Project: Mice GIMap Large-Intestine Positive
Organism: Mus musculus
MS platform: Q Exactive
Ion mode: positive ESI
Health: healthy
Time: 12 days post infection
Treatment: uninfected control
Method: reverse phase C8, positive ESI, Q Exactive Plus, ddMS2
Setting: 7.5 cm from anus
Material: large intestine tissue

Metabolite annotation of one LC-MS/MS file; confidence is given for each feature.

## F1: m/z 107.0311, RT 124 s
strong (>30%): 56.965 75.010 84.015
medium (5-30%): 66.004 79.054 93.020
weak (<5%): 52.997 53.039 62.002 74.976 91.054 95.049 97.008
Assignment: Unassigned.

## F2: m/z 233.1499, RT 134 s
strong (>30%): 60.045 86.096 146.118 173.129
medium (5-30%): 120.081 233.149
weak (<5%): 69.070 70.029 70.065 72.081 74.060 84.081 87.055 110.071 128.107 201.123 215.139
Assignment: The ion is C10H21N2O4+. Class: Carboxylic acids and derivatives.
Peaks: 233.149 C10H21N2O4+ precursor; 173.129 C8H17N2O2+ (C2H4O2 lost); 146.118 C7H16NO2+ (C3H5NO2 lost); 120.081 C8H10N+; 86.096 C5H12N+; 70.065 C4H8N+; 60.045 C2H6NO+

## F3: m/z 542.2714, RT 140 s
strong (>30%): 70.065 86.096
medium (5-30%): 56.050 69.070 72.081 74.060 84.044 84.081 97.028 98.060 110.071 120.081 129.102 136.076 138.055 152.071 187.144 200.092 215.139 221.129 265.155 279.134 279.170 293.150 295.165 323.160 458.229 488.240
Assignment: Ion C25H40N3O10+, likely [M+H]+ of C25H39N3O10; structure open.
Candidates for C25H39N3O10 [M+H]+, with the chance of each: CCC(C)C(NC(=O)C(NCC(=O)C(O)C(O)C(O)CO)C(C)O)C(=O)NC(Cc1ccccc1)C(=O)O (in silico): 0.17; something else: 0.83
Peaks: 488.240 C25H34N3O7+ (3 H2O lost); 458.229 C24H32N3O6+ (CH8O4 lost); 323.160 C16H23N2O5+; 295.165 C15H23N2O4+; 293.150 C15H21N2O4+; 279.170 C15H23N2O3+; 279.134 C14H19N2O4+; 265.155 C14H21N2O3+; 221.129 C12H17N2O2+; 215.139 C10H19N2O3+; 200.092 C9H14NO4+; 187.144 C9H19N2O2+; 152.071 C8H10NO2+; 138.055 C7H8NO2+; 136.076 C8H10NO+; 129.102 C6H13N2O+; 120.081 C8H10N+; 110.071 C5H8N3+; 98.060 C5H8NO+; 97.028 C5H5O2+; 86.096 C5H12N+; 84.081 C5H10N+; 84.044 C4H6NO+; 74.060 C3H8NO+; 72.081 C4H10N+; 70.065 C4H8N+; 69.070 C5H9+; 56.050 C3H6N+

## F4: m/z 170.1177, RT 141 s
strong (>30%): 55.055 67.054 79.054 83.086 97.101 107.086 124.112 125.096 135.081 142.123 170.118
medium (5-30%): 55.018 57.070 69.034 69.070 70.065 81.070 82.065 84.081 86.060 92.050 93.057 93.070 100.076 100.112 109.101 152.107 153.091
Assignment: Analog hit: Azelaic acid | O=C(O)CCCCCCCC(=O)O | [M+H-H2O]+ | delta -0.9840 | +HN -O. Ion formula C9H16NO2+. Treat the relationship as a lead only.
Peaks: 170.118 C9H16NO2+ precursor; 135.081 C9H11O+ (H2O + NH3 lost); 125.096 C8H13O+ (CH3NO lost); 124.112 C8H14N+ (CH2O2 lost); 107.086 C8H11+ (CH5NO2 lost); 100.112 C6H14N+ (C3H2O2 lost); 97.101 C7H13+ (C2H3NO2 lost); 93.070 C7H9+ (C2H7NO2 lost); 86.060 C4H8NO+ (C5H8O lost); 83.086 C6H11+ (C3H5NO2 lost); 82.065 C5H8N+ (C4H8O2 lost); 81.070 C6H9+ (C3H7NO2 lost); 79.054 C6H7+ (C3H9NO2 lost); 69.070 C5H9+; 69.034 C4H5O+; 67.054 C5H7+; 55.055 C4H7+; 55.018 C3H3O+

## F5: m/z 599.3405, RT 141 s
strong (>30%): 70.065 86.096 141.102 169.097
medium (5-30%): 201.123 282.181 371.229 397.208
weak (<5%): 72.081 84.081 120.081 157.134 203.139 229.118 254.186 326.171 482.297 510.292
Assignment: Ion C27H47N6O9+, likely [M+H]+ of C27H46N6O9; structure open.
Peaks: 510.292 C24H40N5O7+ (C3H7NO2 lost); 397.208 C18H29N4O6+; 326.171 C15H24N3O5+; 282.181 C14H24N3O3+; 203.139 C9H19N2O3+; 201.123 C9H17N2O3+; 169.097 C8H13N2O2+; 157.134 C8H17N2O+; 141.102 C7H13N2O+; 86.096 C5H12N+; 70.065 C4H8N+

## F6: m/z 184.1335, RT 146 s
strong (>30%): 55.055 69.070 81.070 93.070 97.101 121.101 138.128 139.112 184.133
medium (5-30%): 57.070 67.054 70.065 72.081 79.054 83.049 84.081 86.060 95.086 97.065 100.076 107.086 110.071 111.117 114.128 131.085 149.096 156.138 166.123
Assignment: The ion is C10H18NO2+.
Peaks: 184.133 C10H18NO2+ precursor; 166.123 C10H16NO+ (H2O lost); 156.138 C9H18NO+ (CO lost); 149.096 C10H13O+ (H2O + NH3 lost); 139.112 C9H15O+ (CH3NO lost); 138.128 C9H16N+ (CH2O2 lost); 131.085 C10H11+ (2 H2O + NH3 lost); 121.101 C9H13+ (CH5NO2 lost); 114.128 C7H16N+ (C3H2O2 lost); 111.117 C8H15+ (C2H3NO2 lost); 107.086 C8H11+ (C2H7NO2 lost); 100.076 C5H10NO+ (C5H8O lost); 97.101 C7H13+ (C3H5NO2 lost); 97.065 C6H9O+ (C4H9NO lost); 95.086 C7H11+ (C3H7NO2 lost); 93.070 C7H9+ (C3H9NO2 lost); 86.060 C4H8NO+ (C6H10O lost); 84.081 C5H10N+; 83.049 C5H7O+; 81.070 C6H9+; 79.054 C6H7+; 72.081 C4H10N+; 70.065 C4H8N+; 69.070 C5H9+; 67.054 C5H7+; 57.070 C4H9+; 55.055 C4H7+

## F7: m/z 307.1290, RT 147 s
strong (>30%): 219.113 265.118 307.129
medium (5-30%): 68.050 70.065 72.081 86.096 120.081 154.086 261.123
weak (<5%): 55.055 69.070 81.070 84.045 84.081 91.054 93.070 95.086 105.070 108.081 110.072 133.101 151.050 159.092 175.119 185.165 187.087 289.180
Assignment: Tentative composition C15H19N2O5+.
Peaks: 307.129 C15H19N2O5+ precursor; 265.118 C13H17N2O4+ (C2H2O lost); 261.123 C14H17N2O3+ (CH2O2 lost); 219.113 C12H15N2O2+ (C3H4O3 lost); 187.087 C11H11N2O+; 154.086 C8H12NO2+; 120.081 C8H10N+; 108.081 C7H10N+; 95.086 C7H11+; 91.054 C7H7+; 86.096 C5H12N+; 84.081 C5H10N+; 84.045 C4H6NO+; 81.070 C6H9+; 72.081 C4H10N+; 70.065 C4H8N+; 69.070 C5H9+; 68.050 C4H6N+; 55.055 C4H7+

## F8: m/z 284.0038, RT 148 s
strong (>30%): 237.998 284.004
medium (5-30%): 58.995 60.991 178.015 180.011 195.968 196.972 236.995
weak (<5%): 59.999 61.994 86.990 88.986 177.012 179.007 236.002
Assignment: Unknown.

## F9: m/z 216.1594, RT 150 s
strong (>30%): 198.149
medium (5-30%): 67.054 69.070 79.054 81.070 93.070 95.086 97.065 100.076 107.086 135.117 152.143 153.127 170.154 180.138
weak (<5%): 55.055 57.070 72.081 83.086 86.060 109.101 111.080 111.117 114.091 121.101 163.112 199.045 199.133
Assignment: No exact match. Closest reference: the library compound, CCCC(C)CC(CN)CC(=O)O ([M+H]+ 188.1645), shifted by +27.9949 (+CO). Formula C11H21NO3, [M+H]+. The link is tentative.
Peaks: 199.133 C11H19O3+ (NH3 lost); 198.149 C11H20NO2+ (H2O lost); 180.138 C11H18NO+ (2 H2O lost); 170.154 C10H20NO+ (CH2O2 lost); 163.112 C11H15O+ (2 H2O + NH3 lost); 153.127 C10H17O+ (CH5NO2 lost); 152.143 C10H18N+ (CH2O2 + H2O lost); 135.117 C10H15+ (CH7NO3 lost); 111.117 C8H15+; 111.080 C7H11O+; 109.101 C8H13+; 107.086 C8H11+; 100.076 C5H10NO+; 97.065 C6H9O+; 95.086 C7H11+; 93.070 C7H9+; 83.086 C6H11+; 81.070 C6H9+; 79.054 C6H7+; 69.070 C5H9+; 67.054 C5H7+; 57.070 C4H9+; 55.055 C4H7+

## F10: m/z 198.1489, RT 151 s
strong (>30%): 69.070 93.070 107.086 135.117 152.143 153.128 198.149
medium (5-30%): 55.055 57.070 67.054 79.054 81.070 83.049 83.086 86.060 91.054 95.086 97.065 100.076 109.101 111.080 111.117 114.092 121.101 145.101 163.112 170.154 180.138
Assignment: The ion is C11H20NO2+. May be an in-source fragment of F9.
Peaks: 198.149 C11H20NO2+ precursor; 180.138 C11H18NO+ (H2O lost); 170.154 C10H20NO+ (CO lost); 163.112 C11H15O+ (H2O + NH3 lost); 153.128 C10H17O+ (CH3NO lost); 152.143 C10H18N+ (CH2O2 lost); 145.101 C11H13+ (2 H2O + NH3 lost); 135.117 C10H15+ (CH5NO2 lost); 121.101 C9H13+ (C2H7NO2 lost); 114.092 C6H12NO+ (C5H8O lost); 111.117 C8H15+ (C3H5NO2 lost); 111.080 C7H11O+ (C4H9NO lost); 109.101 C8H13+ (C3H7NO2 lost); 107.086 C8H11+ (C3H9NO2 lost); 100.076 C5H10NO+ (C6H10O lost); 97.065 C6H9O+; 95.086 C7H11+; 93.070 C7H9+; 91.054 C7H7+; 86.060 C4H8NO+; 83.086 C6H11+; 83.049 C5H7O+; 81.070 C6H9+; 79.054 C6H7+; 69.070 C5H9+; 67.054 C5H7+; 57.070 C4H9+; 55.055 C4H7+

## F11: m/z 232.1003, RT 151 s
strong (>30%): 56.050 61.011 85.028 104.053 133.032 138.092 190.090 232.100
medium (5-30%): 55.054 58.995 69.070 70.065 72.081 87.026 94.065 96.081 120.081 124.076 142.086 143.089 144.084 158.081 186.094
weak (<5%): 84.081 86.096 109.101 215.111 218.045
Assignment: The ion is C10H18NO3S+.
Candidates for C10H17NO3S [M+H]+, with the chance of each: CSCCC(NC(C)=CC(C)=O)C(=O)O (in silico): 0.17; something else: 0.83
Peaks: 232.100 C10H18NO3S+ precursor; 190.090 C8H16NO2S+ (C2H2O lost); 186.094 C9H16NOS+ (CH2O2 lost); 158.081 C7H12NO3+ (C3H6S lost); 144.084 C7H14NS+ (C3H4O3 lost); 142.086 C7H12NO2+ (C3H6OS lost); 138.092 C8H12NO+ (C2H6O2S lost); 133.032 C5H9O2S+ (C5H9NO lost); 124.076 C7H10NO+; 120.081 C8H10N+; 109.101 C8H13+; 104.053 C4H10NS+; 96.081 C6H10N+; 94.065 C6H8N+; 87.026 C4H7S+; 86.096 C5H12N+; 85.028 C4H5O2+; 84.081 C5H10N+; 72.081 C4H10N+; 70.065 C4H8N+; 69.070 C5H9+; 61.011 C2H5S+; 58.995 C2H3S+; 56.050 C3H6N+; 55.054 C4H7+

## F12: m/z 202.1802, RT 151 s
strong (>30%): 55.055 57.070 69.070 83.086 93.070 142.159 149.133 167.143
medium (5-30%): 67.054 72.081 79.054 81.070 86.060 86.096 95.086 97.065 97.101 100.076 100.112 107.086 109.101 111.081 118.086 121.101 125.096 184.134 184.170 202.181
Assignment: The ion is C11H24NO2+.
Peaks: 202.181 C11H24NO2+ precursor; 184.170 C11H22NO+ (H2O lost); 167.143 C11H19O+ (H2O + NH3 lost); 149.133 C11H17+ (2 H2O + NH3 lost); 142.159 C9H20N+ (C2H4O2 lost); 125.096 C8H13O+ (C3H11NO lost); 121.101 C9H13+ (C2H11NO2 lost); 118.086 C5H12NO2+ (C6H12 lost); 111.081 C7H11O+ (C4H13NO lost); 109.101 C8H13+ (C3H11NO2 lost); 107.086 C8H11+ (C3H13NO2 lost); 100.112 C6H14N+; 100.076 C5H10NO+; 97.101 C7H13+; 97.065 C6H9O+; 95.086 C7H11+; 93.070 C7H9+; 86.096 C5H12N+; 86.060 C4H8NO+; 83.086 C6H11+; 81.070 C6H9+; 79.054 C6H7+; 72.081 C4H10N+; 69.070 C5H9+; 67.054 C5H7+; 57.070 C4H9+; 55.055 C4H7+

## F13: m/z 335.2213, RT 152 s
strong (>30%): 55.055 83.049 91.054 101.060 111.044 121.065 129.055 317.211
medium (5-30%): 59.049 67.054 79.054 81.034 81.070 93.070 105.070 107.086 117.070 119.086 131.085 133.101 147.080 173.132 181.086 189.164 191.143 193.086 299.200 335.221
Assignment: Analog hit: a known compound | CCC=CCC(O)C=CC1C(O)CC2OC(=CCCCC(=O)O)CC21 | [M+H]+ | delta -15.9949 | -O. So [M+H]+ of C20H30O4. Reads as one oxygen fewer (a deoxy form). The scaffold is a hypothesis.
Peaks: 335.221 C20H31O4+ precursor; 317.211 C20H29O3+ (H2O lost); 299.200 C20H27O2+ (2 H2O lost); 181.086 C10H13O3+; 147.080 C10H11O+; 131.085 C10H11+; 129.055 C6H9O3+; 121.065 C8H9O+; 119.086 C9H11+; 117.070 C9H9+; 111.044 C6H7O2+; 107.086 C8H11+; 105.070 C8H9+; 101.060 C5H9O2+; 93.070 C7H9+; 91.054 C7H7+; 83.049 C5H7O+; 81.070 C6H9+; 79.054 C6H7+; 67.054 C5H7+; 55.055 C4H7+

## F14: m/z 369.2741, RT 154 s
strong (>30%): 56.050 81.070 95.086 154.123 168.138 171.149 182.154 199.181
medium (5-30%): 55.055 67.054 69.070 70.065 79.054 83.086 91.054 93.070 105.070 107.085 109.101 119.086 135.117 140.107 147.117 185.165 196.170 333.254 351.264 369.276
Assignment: Level 4: C20H36N2O4 | [M+H]+.
Peaks: 369.276 C20H37N2O4+ precursor; 351.264 C20H35N2O3+ (H2O lost); 333.254 C20H33N2O2+ (2 H2O lost); 199.181 C11H23N2O+; 196.170 C12H22NO+; 185.165 C10H21N2O+; 182.154 C11H20NO+; 171.149 C9H19N2O+; 168.138 C10H18NO+; 154.123 C9H16NO+; 147.117 C11H15+; 140.107 C8H14NO+; 135.117 C10H15+; 119.086 C9H11+; 109.101 C8H13+; 107.085 C8H11+; 105.070 C8H9+; 95.086 C7H11+; 93.070 C7H9+; 91.054 C7H7+; 83.086 C6H11+; 81.070 C6H9+; 79.054 C6H7+; 70.065 C4H8N+; 69.070 C5H9+; 67.054 C5H7+; 56.050 C3H6N+; 55.055 C4H7+

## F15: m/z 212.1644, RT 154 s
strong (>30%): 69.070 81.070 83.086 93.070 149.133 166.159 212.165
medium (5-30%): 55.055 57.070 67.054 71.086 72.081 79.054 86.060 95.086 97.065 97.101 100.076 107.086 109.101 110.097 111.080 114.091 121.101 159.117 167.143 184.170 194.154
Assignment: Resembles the [M+H-H2O]+ spectrum of Dodecanedioic acid (O=C(O)CCCCCCCCCCC(=O)O, m/z 213.1485); the precursor differs by +HN -O. Ion formula C12H22NO2+. The formula is firmer than the structure.
Peaks: 212.165 C12H22NO2+ precursor; 167.143 C11H19O+ (CH3NO lost); 166.159 C11H20N+ (CH2O2 lost); 159.117 C12H15+ (2 H2O + NH3 lost); 149.133 C11H17+ (CH5NO2 lost); 121.101 C9H13+ (C3H9NO2 lost); 114.091 C6H12NO+ (C6H10O lost); 111.080 C7H11O+; 110.097 C7H12N+; 109.101 C8H13+; 107.086 C8H11+; 97.101 C7H13+; 97.065 C6H9O+; 95.086 C7H11+; 93.070 C7H9+; 83.086 C6H11+; 81.070 C6H9+; 79.054 C6H7+; 71.086 C5H11+; 69.070 C5H9+; 67.054 C5H7+; 57.070 C4H9+; 55.055 C4H7+

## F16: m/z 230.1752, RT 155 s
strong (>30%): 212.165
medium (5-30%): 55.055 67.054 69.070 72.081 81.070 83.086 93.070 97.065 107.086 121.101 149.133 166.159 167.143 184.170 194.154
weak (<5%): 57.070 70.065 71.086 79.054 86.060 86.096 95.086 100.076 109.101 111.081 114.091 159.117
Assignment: Ion C12H24NO3+, likely [M+H]+ of C12H23NO3; structure open.
Candidates for C12H23NO3 [M+H]+, with the chance of each: 12-amino-12-oxododecanoic acid, NC(=O)CCCCCCCCCCC(=O)O (in silico): 0.21; something else: 0.79
Peaks: 212.165 C12H22NO2+ (H2O lost); 194.154 C12H20NO+ (2 H2O lost); 184.170 C11H22NO+ (CH2O2 lost); 167.143 C11H19O+ (CH5NO2 lost); 166.159 C11H20N+ (CH2O2 + H2O lost); 149.133 C11H17+ (CH7NO3 lost); 121.101 C9H13+; 111.081 C7H11O+; 107.086 C8H11+; 100.076 C5H10NO+; 97.065 C6H9O+; 95.086 C7H11+; 93.070 C7H9+; 83.086 C6H11+; 81.070 C6H9+; 79.054 C6H7+; 72.081 C4H10N+; 69.070 C5H9+; 67.054 C5H7+; 57.070 C4H9+; 55.055 C4H7+

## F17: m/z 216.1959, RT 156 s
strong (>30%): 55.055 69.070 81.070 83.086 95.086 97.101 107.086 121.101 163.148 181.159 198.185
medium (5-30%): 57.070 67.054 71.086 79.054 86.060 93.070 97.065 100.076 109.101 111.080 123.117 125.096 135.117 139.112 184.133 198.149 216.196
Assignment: The ion is C12H26NO2+.
Peaks: 216.196 C12H26NO2+ precursor; 198.185 C12H24NO+ (H2O lost); 181.159 C12H21O+ (H2O + NH3 lost); 163.148 C12H19+ (2 H2O + NH3 lost); 139.112 C9H15O+ (C3H11NO lost); 135.117 C10H15+ (C2H11NO2 lost); 123.117 C9H15+ (C3H11NO2 lost); 121.101 C9H13+ (C3H13NO2 lost); 111.080 C7H11O+; 109.101 C8H13+; 107.086 C8H11+; 100.076 C5H10NO+; 97.101 C7H13+; 97.065 C6H9O+; 95.086 C7H11+; 93.070 C7H9+; 86.060 C4H8NO+; 83.086 C6H11+; 81.070 C6H9+; 79.054 C6H7+; 71.086 C5H11+; 69.070 C5H9+; 67.054 C5H7+; 57.070 C4H9+; 55.055 C4H7+

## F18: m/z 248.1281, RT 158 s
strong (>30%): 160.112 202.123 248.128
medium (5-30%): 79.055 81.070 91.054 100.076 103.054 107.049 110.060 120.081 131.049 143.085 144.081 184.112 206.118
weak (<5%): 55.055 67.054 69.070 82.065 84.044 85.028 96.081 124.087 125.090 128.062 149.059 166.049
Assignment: Ion C14H18NO3+, likely [M+H]+ of C14H17NO3; structure open.
Candidates for C14H17NO3 [M+H]+, with the chance of each: 2-(4-oxopent-2-en-2-ylamino)-3-phenylpropanoic acid, CC(=O)C=C(C)NC(Cc1ccccc1)C(=O)O: 0.44; something else: 0.56
Peaks: 248.128 C14H18NO3+ precursor; 206.118 C12H16NO2+ (C2H2O lost); 202.123 C13H16NO+ (CH2O2 lost); 184.112 C13H14N+ (CH2O2 + H2O lost); 166.049 C8H8NO3+ (C6H10 lost); 160.112 C11H14N+ (C3H4O3 lost); 149.059 C9H9O2+ (C5H9NO lost); 144.081 C10H10N+; 143.085 C11H11+; 131.049 C9H7O+; 120.081 C8H10N+; 110.060 C6H8NO+; 107.049 C7H7O+; 103.054 C8H7+; 100.076 C5H10NO+; 96.081 C6H10N+; 91.054 C7H7+; 85.028 C4H5O2+; 82.065 C5H8N+; 81.070 C6H9+; 79.055 C6H7+; 69.070 C5H9+; 67.054 C5H7+; 55.055 C4H7+

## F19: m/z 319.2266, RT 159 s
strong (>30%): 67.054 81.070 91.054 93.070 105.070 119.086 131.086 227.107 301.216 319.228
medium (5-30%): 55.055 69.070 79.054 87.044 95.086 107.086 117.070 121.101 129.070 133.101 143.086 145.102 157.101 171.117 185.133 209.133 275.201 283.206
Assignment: The ion is C20H31O3+.
Peaks: 319.228 C20H31O3+ precursor; 301.216 C20H29O2+ (H2O lost); 283.206 C20H27O+ (2 H2O lost); 275.201 C18H27O2+ (C2H4O lost); 185.133 C14H17+; 171.117 C13H15+; 157.101 C12H13+; 145.102 C11H13+; 143.086 C11H11+; 133.101 C10H13+; 131.086 C10H11+; 129.070 C10H9+; 121.101 C9H13+; 119.086 C9H11+; 117.070 C9H9+; 107.086 C8H11+; 105.070 C8H9+; 95.086 C7H11+; 93.070 C7H9+; 91.054 C7H7+; 87.044 C4H7O2+; 81.070 C6H9+; 79.054 C6H7+; 69.070 C5H9+; 67.054 C5H7+; 55.055 C4H7+

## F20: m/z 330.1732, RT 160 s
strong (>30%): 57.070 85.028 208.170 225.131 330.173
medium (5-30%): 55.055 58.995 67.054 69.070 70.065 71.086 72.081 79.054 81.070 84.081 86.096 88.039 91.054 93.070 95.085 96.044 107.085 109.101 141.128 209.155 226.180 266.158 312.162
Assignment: The ion is C16H28NO4S+.
Peaks: 330.173 C16H28NO4S+ precursor; 312.162 C16H26NO3S+ (H2O lost); 266.158 C15H24NOS+ (CH2O2 + H2O lost); 226.180 C13H24NO2+; 225.131 C13H21OS+; 209.155 C13H21O2+; 208.170 C13H22NO+; 141.128 C9H17O+; 109.101 C8H13+; 107.085 C8H11+; 96.044 C5H6NO+; 95.085 C7H11+; 93.070 C7H9+; 91.054 C7H7+; 88.039 C3H6NO2+; 86.096 C5H12N+; 85.028 C4H5O2+; 84.081 C5H10N+; 81.070 C6H9+; 79.054 C6H7+; 72.081 C4H10N+; 71.086 C5H11+; 70.065 C4H8N+; 69.070 C5H9+; 67.054 C5H7+; 58.995 C2H3S+; 57.070 C4H9+; 55.055 C4H7+

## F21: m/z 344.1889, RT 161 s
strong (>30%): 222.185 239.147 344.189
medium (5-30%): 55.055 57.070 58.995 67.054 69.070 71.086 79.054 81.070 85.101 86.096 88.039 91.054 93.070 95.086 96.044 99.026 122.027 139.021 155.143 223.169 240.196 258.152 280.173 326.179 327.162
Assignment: Tentative composition C17H30NO4S+.
Peaks: 344.189 C17H30NO4S+ precursor; 327.162 C17H27O4S+ (NH3 lost); 326.179 C17H28NO3S+ (H2O lost); 280.173 C16H26NOS+ (CH2O2 + H2O lost); 258.152 C13H24NO2S+ (C4H6O2 lost); 240.196 C14H26NO2+; 239.147 C14H23OS+; 223.169 C14H23O2+; 222.185 C14H24NO+; 155.143 C10H19O+; 139.021 C7H7OS+; 122.027 C3H8NO2S+; 99.026 C5H7S+; 96.044 C5H6NO+; 95.086 C7H11+; 93.070 C7H9+; 91.054 C7H7+; 88.039 C3H6NO2+; 86.096 C5H12N+; 85.101 C6H13+; 81.070 C6H9+; 79.054 C6H7+; 71.086 C5H11+; 69.070 C5H9+; 67.054 C5H7+; 58.995 C2H3S+; 57.070 C4H9+; 55.055 C4H7+

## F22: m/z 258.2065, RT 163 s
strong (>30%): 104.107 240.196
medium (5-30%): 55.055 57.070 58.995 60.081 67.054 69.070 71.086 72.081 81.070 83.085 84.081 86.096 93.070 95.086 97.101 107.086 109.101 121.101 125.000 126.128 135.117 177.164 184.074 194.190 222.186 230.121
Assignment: Tentative composition C14H28NO3+. Another ion of the same compound would help confirm this.
Peaks: 240.196 C14H26NO2+ (H2O lost); 222.186 C14H24NO+ (2 H2O lost); 194.190 C13H24N+ (CH2O2 + H2O lost); 177.164 C13H21+ (CH7NO3 lost); 135.117 C10H15+; 121.101 C9H13+; 109.101 C8H13+; 107.086 C8H11+; 97.101 C7H13+; 95.086 C7H11+; 93.070 C7H9+; 83.085 C6H11+; 81.070 C6H9+; 71.086 C5H11+; 69.070 C5H9+; 67.054 C5H7+; 57.070 C4H9+; 55.055 C4H7+
